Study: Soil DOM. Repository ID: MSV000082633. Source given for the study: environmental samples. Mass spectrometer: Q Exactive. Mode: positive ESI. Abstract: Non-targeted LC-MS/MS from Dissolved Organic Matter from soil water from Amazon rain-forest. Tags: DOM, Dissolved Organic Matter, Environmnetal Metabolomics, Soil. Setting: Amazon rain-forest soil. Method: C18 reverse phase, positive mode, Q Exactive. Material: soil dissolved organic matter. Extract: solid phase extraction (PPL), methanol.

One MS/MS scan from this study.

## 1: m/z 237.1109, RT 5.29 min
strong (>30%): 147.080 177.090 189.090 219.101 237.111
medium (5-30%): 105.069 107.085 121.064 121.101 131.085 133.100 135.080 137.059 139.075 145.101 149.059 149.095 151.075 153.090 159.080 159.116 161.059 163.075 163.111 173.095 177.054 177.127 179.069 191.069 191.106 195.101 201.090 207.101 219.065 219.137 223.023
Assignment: The ion is C13H17O4+.
Peaks:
105.069: C8H9+
107.085: C8H11+
121.064: C8H9O+
121.101: C9H13+
131.085: C10H11+
133.100: C10H13+
135.080: C9H11O+
137.059: C8H9O2+
139.075: C8H11O2+ (loss of C5H6O2)
145.101: C11H13+ (loss of C2H4O4)
147.080: C10H11O+ (loss of C3H6O3)
149.059: C9H9O2+ (loss of C4H8O2)
149.095: C10H13O+ (loss of C3H4O3)
151.075: C9H11O2+ (loss of C4H6O2)
153.090: C9H13O2+ (loss of C4H4O2)
159.080: C11H11O+ (loss of C2H6O3)
159.116: C12H15+ (loss of CH2O4)
161.059: C10H9O2+ (loss of C3H8O2)
163.075: C10H11O2+ (loss of C3H6O2)
163.111: C11H15O+ (loss of C2H2O3)
173.095: C12H13O+ (loss of CH2O2 + H2O)
177.054: C10H9O3+ (loss of C3H8O)
177.090: C11H13O2+ (loss of C2H4O2)
179.069: C10H11O3+ (loss of C3H6O)
189.090: C12H13O2+ (loss of CH4O2)
191.069: C11H11O3+ (loss of C2H6O)
191.106: C12H15O2+ (loss of CH2O2)
195.101: C11H15O3+ (loss of C2H2O)
201.090: C13H13O2+ (loss of 2 H2O)
207.101: C12H15O3+ (loss of CH2O)
219.101: C13H15O3+ (loss of H2O)
237.111: C13H17O4+ (precursor)
